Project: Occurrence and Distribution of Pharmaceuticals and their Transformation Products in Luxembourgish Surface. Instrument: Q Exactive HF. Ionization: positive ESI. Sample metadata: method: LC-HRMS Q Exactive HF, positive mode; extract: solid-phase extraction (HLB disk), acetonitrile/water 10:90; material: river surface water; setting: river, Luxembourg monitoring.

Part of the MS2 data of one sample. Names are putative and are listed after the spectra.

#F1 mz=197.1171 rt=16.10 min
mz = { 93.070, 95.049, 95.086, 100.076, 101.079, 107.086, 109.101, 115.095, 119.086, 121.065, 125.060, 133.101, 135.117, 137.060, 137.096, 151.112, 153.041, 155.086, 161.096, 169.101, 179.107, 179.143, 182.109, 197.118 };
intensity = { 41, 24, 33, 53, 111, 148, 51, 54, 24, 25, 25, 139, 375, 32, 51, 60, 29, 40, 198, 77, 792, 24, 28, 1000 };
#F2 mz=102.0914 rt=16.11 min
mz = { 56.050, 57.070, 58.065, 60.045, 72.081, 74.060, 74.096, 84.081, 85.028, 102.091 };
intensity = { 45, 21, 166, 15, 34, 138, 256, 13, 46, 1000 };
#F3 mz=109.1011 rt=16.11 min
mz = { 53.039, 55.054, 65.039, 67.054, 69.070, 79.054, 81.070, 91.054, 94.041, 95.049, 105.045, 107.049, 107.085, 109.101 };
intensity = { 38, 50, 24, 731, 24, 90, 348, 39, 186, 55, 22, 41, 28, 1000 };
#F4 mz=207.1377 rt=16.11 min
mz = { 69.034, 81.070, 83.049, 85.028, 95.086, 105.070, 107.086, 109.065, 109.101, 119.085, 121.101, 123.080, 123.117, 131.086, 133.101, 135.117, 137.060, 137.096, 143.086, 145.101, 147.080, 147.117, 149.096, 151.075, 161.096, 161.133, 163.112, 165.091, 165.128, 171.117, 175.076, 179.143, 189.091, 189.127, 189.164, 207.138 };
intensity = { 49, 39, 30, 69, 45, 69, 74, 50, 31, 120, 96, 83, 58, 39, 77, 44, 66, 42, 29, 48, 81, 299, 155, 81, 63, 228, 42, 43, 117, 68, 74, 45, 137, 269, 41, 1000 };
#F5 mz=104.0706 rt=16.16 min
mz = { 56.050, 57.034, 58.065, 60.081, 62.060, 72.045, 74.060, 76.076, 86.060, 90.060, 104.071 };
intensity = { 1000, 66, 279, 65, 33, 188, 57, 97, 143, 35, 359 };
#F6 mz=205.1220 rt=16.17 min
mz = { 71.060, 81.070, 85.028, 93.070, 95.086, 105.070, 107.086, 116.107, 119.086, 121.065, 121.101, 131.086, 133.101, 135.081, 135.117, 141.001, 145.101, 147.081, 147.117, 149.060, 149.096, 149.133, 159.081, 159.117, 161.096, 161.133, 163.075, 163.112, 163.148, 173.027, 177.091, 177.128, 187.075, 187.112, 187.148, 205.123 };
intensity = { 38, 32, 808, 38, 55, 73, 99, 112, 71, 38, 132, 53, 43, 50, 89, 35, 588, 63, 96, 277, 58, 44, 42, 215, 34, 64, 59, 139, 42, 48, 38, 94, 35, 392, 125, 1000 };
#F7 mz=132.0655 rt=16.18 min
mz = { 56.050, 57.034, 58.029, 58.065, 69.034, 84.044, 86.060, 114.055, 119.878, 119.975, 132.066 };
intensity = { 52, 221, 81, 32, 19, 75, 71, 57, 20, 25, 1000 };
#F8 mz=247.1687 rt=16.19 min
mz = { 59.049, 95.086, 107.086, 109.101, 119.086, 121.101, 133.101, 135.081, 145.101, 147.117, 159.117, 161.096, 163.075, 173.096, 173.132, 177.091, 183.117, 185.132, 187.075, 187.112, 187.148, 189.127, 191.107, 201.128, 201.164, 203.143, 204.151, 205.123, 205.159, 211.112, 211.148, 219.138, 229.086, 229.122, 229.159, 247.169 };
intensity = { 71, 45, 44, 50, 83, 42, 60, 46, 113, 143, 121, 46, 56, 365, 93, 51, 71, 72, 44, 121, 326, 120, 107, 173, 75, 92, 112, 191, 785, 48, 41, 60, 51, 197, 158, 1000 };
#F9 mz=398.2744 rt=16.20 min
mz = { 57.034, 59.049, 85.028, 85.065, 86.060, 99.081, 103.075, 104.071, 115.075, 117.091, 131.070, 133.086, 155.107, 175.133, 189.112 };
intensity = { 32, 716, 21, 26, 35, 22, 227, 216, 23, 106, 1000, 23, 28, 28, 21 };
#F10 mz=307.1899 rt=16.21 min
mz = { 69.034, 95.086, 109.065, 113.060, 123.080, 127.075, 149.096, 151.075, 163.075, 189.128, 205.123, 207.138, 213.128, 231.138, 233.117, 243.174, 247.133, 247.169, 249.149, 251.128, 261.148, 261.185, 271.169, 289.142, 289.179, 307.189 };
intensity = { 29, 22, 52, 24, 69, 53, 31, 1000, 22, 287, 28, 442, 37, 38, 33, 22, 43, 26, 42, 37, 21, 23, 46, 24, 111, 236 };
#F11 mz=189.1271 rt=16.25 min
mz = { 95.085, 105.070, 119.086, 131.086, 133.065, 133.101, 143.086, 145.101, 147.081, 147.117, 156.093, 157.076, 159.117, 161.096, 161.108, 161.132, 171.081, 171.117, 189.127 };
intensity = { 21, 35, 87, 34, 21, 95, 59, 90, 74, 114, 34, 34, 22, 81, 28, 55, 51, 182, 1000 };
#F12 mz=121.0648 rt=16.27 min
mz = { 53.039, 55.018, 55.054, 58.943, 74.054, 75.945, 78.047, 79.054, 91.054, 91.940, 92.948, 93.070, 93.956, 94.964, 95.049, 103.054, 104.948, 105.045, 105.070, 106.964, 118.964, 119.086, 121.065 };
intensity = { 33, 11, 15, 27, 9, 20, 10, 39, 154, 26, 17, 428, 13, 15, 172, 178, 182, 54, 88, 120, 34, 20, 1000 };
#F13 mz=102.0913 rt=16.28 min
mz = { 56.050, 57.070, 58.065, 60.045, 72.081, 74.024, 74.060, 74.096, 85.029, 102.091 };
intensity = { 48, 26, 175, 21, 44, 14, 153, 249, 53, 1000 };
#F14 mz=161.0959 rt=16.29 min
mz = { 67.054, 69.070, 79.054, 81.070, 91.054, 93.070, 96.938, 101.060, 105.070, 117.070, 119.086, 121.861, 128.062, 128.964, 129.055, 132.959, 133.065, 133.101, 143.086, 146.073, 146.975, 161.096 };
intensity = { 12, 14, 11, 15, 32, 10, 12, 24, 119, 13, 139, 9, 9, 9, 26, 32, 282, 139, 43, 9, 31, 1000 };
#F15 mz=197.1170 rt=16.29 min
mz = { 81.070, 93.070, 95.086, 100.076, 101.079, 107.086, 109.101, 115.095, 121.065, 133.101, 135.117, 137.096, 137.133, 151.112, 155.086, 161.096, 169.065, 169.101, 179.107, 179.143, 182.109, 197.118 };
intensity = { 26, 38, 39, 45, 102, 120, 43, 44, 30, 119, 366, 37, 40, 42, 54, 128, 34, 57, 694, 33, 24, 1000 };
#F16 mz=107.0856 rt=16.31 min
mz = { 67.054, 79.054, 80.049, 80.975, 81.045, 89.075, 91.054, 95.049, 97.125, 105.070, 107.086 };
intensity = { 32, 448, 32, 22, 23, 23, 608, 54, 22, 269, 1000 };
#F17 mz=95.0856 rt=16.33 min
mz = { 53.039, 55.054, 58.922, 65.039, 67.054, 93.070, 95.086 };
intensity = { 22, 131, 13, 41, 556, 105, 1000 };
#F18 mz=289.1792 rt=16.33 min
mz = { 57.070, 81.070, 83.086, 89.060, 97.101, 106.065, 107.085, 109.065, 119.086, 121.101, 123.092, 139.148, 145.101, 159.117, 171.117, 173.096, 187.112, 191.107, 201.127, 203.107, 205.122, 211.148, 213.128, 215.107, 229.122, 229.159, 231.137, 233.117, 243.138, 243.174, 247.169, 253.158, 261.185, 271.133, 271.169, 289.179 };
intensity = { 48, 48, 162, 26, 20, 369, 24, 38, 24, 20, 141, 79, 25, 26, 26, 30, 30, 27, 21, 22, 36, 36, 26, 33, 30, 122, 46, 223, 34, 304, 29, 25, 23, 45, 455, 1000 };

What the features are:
F1 (197.1171): Neutral formula C11H16O3 ([M+H]+); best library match Loliolide, SMILES CC1(C)CC(O)CC2(C)OC(=O)C=C12. Class: Organoheterocyclic compounds / Benzofurans.
F2 (102.0914): Peaks explained: 74.096 C4H12N+, 58.065 C3H8N+. Ion formula C5H12NO+; adduct and structure open.
F3 (109.1011): Main product ions: 81.070 C6H9+, 79.054 C6H7+, 67.054 C5H7+. Ion formula C8H13+; adduct and structure open. Possibly formed in the source.
F4 (207.1377): Ion formula C13H19O2+; adduct and structure open.
F5 (104.0706): Ion formula C4H10NO2+; adduct and structure open.
F6 (205.1220): Ion formula C13H17O2+; adduct and structure open.
F7 (132.0655): Ion C5H10NO3+, likely [M+H]+ of C5H9NO3; structure open.
F8 (247.1687): Peaks explained: 205.159 C14H21O+, 187.148 C14H19+, 173.096 C12H13O+. Ion formula C16H23O2+; adduct and structure open.
F9 (398.2744): Ion formula C18H40NO8+; adduct and structure open. Class: Organooxygen compounds.
F10 (307.1899): Ion formula C18H27O4+; adduct and structure open.
F11 (189.1271): Ion formula C13H17O+; adduct and structure open.
F12 (121.0648): Main product ions: 103.054 C8H7+, 95.049 C6H7O+, 93.070 C7H9+, 91.054 C7H7+, 79.054 C6H7+, 53.039 C4H5+. Ion formula C8H9O+; adduct and structure open. Possibly formed in the source.
F13 (102.0913): Fragment formulas: 74.096 C4H12N+, 74.060 C3H8NO+, 72.081 C4H10N+, 58.065 C3H8N+, 57.070 C4H9+, 56.050 C3H6N+. Ion formula C5H12NO+; adduct and structure open.
F14 (161.0959): Ion formula C11H13O+; adduct and structure open. Possibly formed in the source.
F15 (197.1170): Level 3: C11H16O3 | [M+H]+ | Loliolide or isomer | CC1(C)CC(O)CC2(C)OC(=O)C=C12. Compound class: Organoheterocyclic compounds / Benzofurans.
F16 (107.0856): Ion formula C8H11+; adduct and structure open. Possibly formed in the source.
F17 (95.0856): Fragments: 67.054 C5H7+, 65.039 C5H5+, 55.054 C4H7+. Ion formula C7H11+; adduct and structure open.
F18 (289.1792): Ion formula C18H25O3+; adduct and structure open.
Ranked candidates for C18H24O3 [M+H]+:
CC(C=CC1(O)C(C)=C(C2CC2)C(=O)CC1(C)C)=CC=O, p=21%
CC(=O)C=CC=C(C)C=CC1=C(C)C(=O)C(O)CC1(C)C, p=15%
CC1C=C2C3C(CCC2(C)C)OC(=O)C32CCC(=O)C12C, p=6%
CC1(C)C(=O)CCC2(C)C3=CC(=O)CCC3(C=O)CCC12, p=4%
not listed, p=54%
